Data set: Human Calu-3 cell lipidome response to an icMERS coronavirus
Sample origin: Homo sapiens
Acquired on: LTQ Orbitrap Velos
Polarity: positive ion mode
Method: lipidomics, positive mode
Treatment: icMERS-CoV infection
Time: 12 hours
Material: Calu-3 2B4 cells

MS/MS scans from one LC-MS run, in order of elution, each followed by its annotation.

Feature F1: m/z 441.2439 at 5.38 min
strong (>30%): 441.244 [precursor] 309.166 [C15H26NaO5+] 367.208 [C18H32NaO6+ (loss of C3H6O2)] 381.224 [C19H34NaO6+ (loss of C2H4O2)]
medium (5-30%): 251.125 [C12H20NaO4+] 195.099 [C9H16NaO3+] 253.141 [C12H22NaO4+] 181.083 [C8H14NaO3+] 193.083 [C9H14NaO3+] 353.195 [C19H29O6+ (loss of C2H9NaO2)] 363.213 [C19H32NaO5+ (loss of C2H6O3)]
weak (<5%): 323.183 [C16H28NaO5+] 137.057 [C6H10NaO2+] 123.041 [C5H8NaO2+] 325.161 [C15H26NaO6+] 291.155 [C15H24NaO4+] 235.130 [C12H20NaO3+] 183.062 [C7H12NaO4+] 208.106 255.119 [C11H20NaO5+] 179.104 149.058 279.156 237.109 237.146 311.183 139.073 221.113
ID: Ion C21H38NaO8+, likely [M+Na]+ of C21H38O8; structure open.

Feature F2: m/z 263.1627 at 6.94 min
strong (>30%): 149.060 [C9H9O2+] 263.163 [precursor]
medium (5-30%): 189.091 [C12H13O2+ (loss of C4H10O)] 217.122 [C14H17O2+ (loss of C2H6O)] 245.153 [C16H21O2+ (loss of H2O)] 177.091 [C11H13O2+ (loss of C5H10O)] 201.127 [C14H17O+ (loss of C2H6O2)] 189.127 [C13H17O+ (loss of C3H6O2)] 217.158 [C15H21O+ (loss of CH2O2)] 235.133 [C14H19O3+ (loss of C2H4)] 175.112 [C12H15O+ (loss of C4H8O2)] 121.028 [C7H5O2+] 113.059 [C6H9O2+]
weak (<5%): 245.117 183.080 [C13H11O+ (loss of C3H12O2)] 203.107 [C13H15O2+ (loss of C3H8O)] 230.117 135.080 227.143 179.107 161.096 173.096 147.080 204.101 149.097 123.080
ID: Ion C16H23O3+, likely [M+H]+ of C16H22O3; structure open.

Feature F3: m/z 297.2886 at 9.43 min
strong (>30%): 297.290 [precursor] 99.091 [C5H11N2+] 140.143 [C9H18N+]
medium (5-30%): 123.117 [C9H15+] 155.154 [C9H19N2+]
weak (<5%): 224.201 [C14H26NO+ (loss of C4H11N)] 98.096 [C6H12N+] 183.149 [C10H19N2O+] 169.133 [C9H17N2O+] 280.236 158.154 [C9H20NO+] 175.075 112.075 105.033 147.080 279.232 133.065 269.081 177.090 124.112 222.221
ID: Ion C18H37N2O+, likely [M+H]+ of C18H36N2O; structure open.
Candidates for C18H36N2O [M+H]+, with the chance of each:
  16% N-(2,2,6,6-tetramethylpiperidin-4-yl)nonanamide, CCCCCCCCC(=O)NC1CC(C)(C)NC(C)(C)C1
  14% CC1(C)CC(OC2CC(C)(C)NC(C)(C)C2)CC(C)(C)N1
  10% CC1(C)CCCC(C)(C)N1N1C(C)(C)CC(O)CC1(C)C
  60% other

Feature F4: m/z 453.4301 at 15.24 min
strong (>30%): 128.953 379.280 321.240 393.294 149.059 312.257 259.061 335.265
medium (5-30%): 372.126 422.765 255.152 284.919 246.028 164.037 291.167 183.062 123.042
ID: No confident match or formula.

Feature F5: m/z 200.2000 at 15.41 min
strong (>30%): 200.201 [precursor]
weak (<5%): 102.091 [C5H12NO+ (loss of C7H14)] 116.107 [C6H14NO+ (loss of C6H12)]
ID: Ion C12H26NO+, likely [M+H]+ of C12H25NO; structure open.
Candidates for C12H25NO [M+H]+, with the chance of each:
  22% Dodecanamide, CCCCCCCCCCCC(N)=O
  8% N,N-Dimethyldecanamide, CCCCCCCCCC(=O)N(C)C
  70% other

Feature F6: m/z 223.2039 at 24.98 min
strong (>30%): 223.206 [precursor]
medium (5-30%): 97.064 [C6H9O+] 111.080 [C7H11O+] 95.085 [C7H11+] 135.117 [C10H15+ (loss of C5H12O)] 109.101 [C8H13+] 207.032 205.195 [C15H25+ (loss of H2O)] 121.101 [C9H13+] 107.085 [C8H11+] 149.132 [C11H17+ (loss of C4H10O)] 93.070 [C7H9+]
weak (<5%): 125.096 [C8H13O+ (loss of C7H14)] 97.101 [C7H13+] 123.117 [C9H15+] 139.112 [C9H15O+ (loss of C6H12)] 163.148 [C12H19+ (loss of C3H8O)] 111.117 [C8H15+] 153.127 [C10H17O+ (loss of C5H10)] 137.132 [C10H17+ (loss of C5H10O)] 167.142 [C11H19O+ (loss of C4H8)] 196.966 209.012 113.096 [C7H13O+] 99.080 181.159 127.112
ID: Ion C15H27O+, likely [M+H]+ of C15H26O; structure open.

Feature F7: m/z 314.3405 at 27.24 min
strong (>30%): 296.331 [C20H42N+ (loss of H2O)]
medium (5-30%): 314.341 [precursor] 296.295
weak (<5%): 97.101
ID: The ion is C20H44NO+.
Candidates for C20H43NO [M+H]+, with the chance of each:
  30% Paecilaminol, CCC(C)CC(C)CCCCCCCCCCC(O)C(C)N
  6% 18-(dimethylamino)octadecan-7-ol, CCCCCCC(O)CCCCCCCCCCCN(C)C
  5% 20-aminoicosan-1-ol, NCCCCCCCCCCCCCCCCCCCCO
  59% other

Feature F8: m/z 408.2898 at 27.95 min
strong (>30%): 136.043 [C4H10NO2S+] 149.132 [C11H17+] 109.101 [C8H13+] 123.117 [C9H15+] 95.085 [C7H11+] 121.101 [C9H13+] 135.117 [C10H15+]
medium (5-30%): 107.085 [C8H11+] 163.148 [C12H19+] 137.132 [C10H17+] 408.288 [precursor] 119.016 [C4H7O2S+] 191.179 [C14H23+] 177.164 [C13H21+] 273.258 [C20H33+] 217.195 [C16H25+] 203.179 [C15H23+] 93.070 [C7H9+] 147.117 [C11H15+] 161.132 [C12H17+] 97.101 [C7H13+] 111.117 [C8H15+] 189.163 [C14H21+] 205.195 [C15H25+] 133.101 [C10H13+] 148.043 [C5H10NO2S+]
weak (<5%): 175.148 [C13H19+] 102.055 [C4H8NO2+]
ID: Ion C24H42NO2S+, likely [M+H]+ of C24H41NO2S; structure open. Likely class: Prenol lipids.
Candidates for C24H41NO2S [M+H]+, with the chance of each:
  33% COC(=O)C(N)CSCC=C(C)CCC=C(C)CCC=C(C)CCC=C(C)C
  5% COC(=O)C(CS)NCC=C(C)CCC=C(C)CCC=C(C)CCC=C(C)C
  3% COC(=O)C(N)CSC(C=C(C)CCC=C(C)C)CC=C(C)CCC=C(C)C
  59% other

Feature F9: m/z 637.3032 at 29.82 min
strong (>30%): 581.242 [C25H41O15+ (loss of C4H8)] 525.179 [C21H33O15+]
medium (5-30%): 393.086 [C11H21O15+] 637.303 [precursor] 337.023 [C7H13O15+]
weak (<5%): 469.116 [C17H25O15+]
ID: Level 4: C29H48O15 | [M+H]+.

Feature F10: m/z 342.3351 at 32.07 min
strong (>30%): 342.336 [precursor] 314.341 [C20H44NO+ (loss of CO)] 324.326 [C21H42NO+ (loss of H2O)]
weak (<5%): 270.315 296.331
ID: Ion C21H44NO2+, likely [M+H]+ of C21H43NO2; structure open.

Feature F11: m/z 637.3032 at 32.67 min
strong (>30%): 581.242 [C25H41O15+ (loss of C4H8)] 525.179 [C21H33O15+]
medium (5-30%): 393.086 [C11H21O15+] 637.305 [precursor] 337.024 [C7H13O15+]
weak (<5%): 469.116 [C17H25O15+]
ID: Formula C29H48O15 ([M+H]+), rings plus double bonds: 6. No structure assigned.

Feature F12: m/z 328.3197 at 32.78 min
strong (>30%): 298.309 [C19H40NO+ (loss of CH2O)] 310.310 [C20H40NO+ (loss of H2O)]
medium (5-30%): 72.019 311.287
weak (<5%): 280.276 268.246 198.192 240.272 254.240 253.132 292.206 212.183
ID: The ion is C20H42NO2+.

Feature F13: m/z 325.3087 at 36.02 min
strong (>30%): 271.263 [C17H35O2+ (loss of C4H6)] 325.304
medium (5-30%): 95.085 [C7H11+] 109.101 [C8H13+] 253.252 [C17H33O+ (loss of C4H8O)] 97.101 [C7H13+] 123.117 [C9H15+] 111.116 [C8H15+] 137.132 [C10H17+] 125.096 [C8H13O+] 135.116 [C10H15+] 265.988 149.133 [C11H17+] 103.075 [C5H11O2+]
weak (<5%): 233.226 163.148 233.164 121.101 307.296 114.091 153.128 165.165 111.081 151.147 264.986 117.091 235.242 282.316
ID: The ion is C21H41O2+.
Candidates, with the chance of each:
  18% cyclobutyl heptadecanoate, CCCCCCCCCCCCCCCCC(=O)OC1CCC1 as [M+H]+
  3% CCCCCCCCCCCCCCCCC(=O)OC(C)C(C)O as [M+H-H2O]+
  79% other

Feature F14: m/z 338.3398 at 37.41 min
strong (>30%): 338.342 [precursor] 97.101 [C7H13+] 303.305 [C22H39+ (loss of H2O + NH3)] 135.117 [C10H15+] 321.315 [C22H41O+ (loss of NH3)] 114.091 [C6H12NO+] 149.133 [C11H17+] 95.085 [C7H11+] 111.117 [C8H15+] 109.101 [C8H13+] 121.101 [C9H13+] 128.107 [C7H14NO+]
medium (5-30%): 163.148 [C12H19+] 100.075 [C5H10NO+] 111.080 [C7H11O+] 142.123 [C8H16NO+] 125.096 [C8H13O+] 123.117 [C9H15+] 139.112 [C9H15O+] 107.085 [C8H11+] 177.164 [C13H21+] 97.065 [C6H9O+] 156.138 [C9H18NO+] 153.127 [C10H17O+] 125.132 [C9H17+] 191.179 170.154 [C10H20NO+] 167.143 [C11H19O+]
ID: Lipid FA 22:1 amide (C22H43NO, [M+H]+); chains and positions are not fixed.

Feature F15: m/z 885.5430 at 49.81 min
strong (>30%): 283.019 [C6H13NaO9P+]
medium (5-30%): 603.534
weak (<5%): 625.516 265.008 265.252 441.237
ID: Ion C45H83NaO13P+, likely [M+Na]+ of C45H83O13P; structure open. Likely class: Glycerophospholipids.

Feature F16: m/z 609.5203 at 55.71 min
strong (>30%): 279.268 [C19H35O+] 95.085 [C7H11+] 609.522 [precursor] 121.101 [C9H13+] 109.101 [C8H13+]
medium (5-30%): 93.069 [C7H9+] 135.117 [C10H15+] 97.064 [C6H9O+] 107.085 [C8H11+] 91.054 [C7H7+] 119.085 [C9H11+] 131.085 [C10H11+] 133.101 [C10H13+] 97.101 [C7H13+] 105.070 [C8H9+] 123.117 [C9H15+] 149.132 [C11H17+] 117.070 [C9H9+] 145.101 [C11H13+] 147.117 [C11H15+] 305.284 [C21H37O+] 591.511 [C41H67O2+ (loss of H2O)] 161.133 [C12H17+] 111.117 [C8H15+] 159.117 [C12H15+] 173.132 [C13H17+]
weak (<5%): 203.179 [C15H23+] 201.163 [C15H21+]
ID: Best formula C41H68O3 as [M+H]+; not identified further.

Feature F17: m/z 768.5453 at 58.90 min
strong (>30%): 627.532 [C39H72NaO4+] 164.008 [C2H8NNaO4P+] 605.550 [C39H73O4+] 120.966
medium (5-30%): 725.508 [C39H75NaO8P+ (loss of C2H5N)] 184.073 441.238 [C21H39NaO6P+] 709.514 768.550 [precursor]
weak (<5%): 145.998 [C2H6NNaO3P+] 443.253 146.982 645.543 461.263 265.252 686.438 563.539 341.305
ID: The ion is C41H80NNaO8P+. Likely class: Glycerophospholipids.

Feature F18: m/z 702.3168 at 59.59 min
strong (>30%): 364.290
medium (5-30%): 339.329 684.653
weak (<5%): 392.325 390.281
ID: Formula C37H41F2N7O5 ([M+H]+), rings plus double bonds: 20. No structure assigned.

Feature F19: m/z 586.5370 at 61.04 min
strong (>30%): 313.274 [C19H37O3+] 551.571
medium (5-30%): 569.538 568.569
weak (<5%): 341.351 567.332 528.517
ID: The ion is C35H72NO5+. Likely class: Glycerolipids.

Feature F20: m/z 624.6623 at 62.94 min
strong (>30%): 624.664 [precursor]
medium (5-30%): 606.655 [C41H84NO+ (loss of H2O)] 352.393 [C24H50N+] 312.326 [C20H42NO+] 296.331 [C20H42N+]
weak (<5%): 368.388 [C24H50NO+] 607.658 367.376 605.644 588.645 [C41H82N+ (loss of 2 H2O)] 297.334 356.388 [C23H50NO+] 366.373 353.396 298.311 [C19H40NO+] 300.326 [C19H42NO+] 267.288 266.284 [C18H36N+] 313.329
ID: Ion C41H86NO2+, likely [M+H]+ of C41H85NO2; structure open.
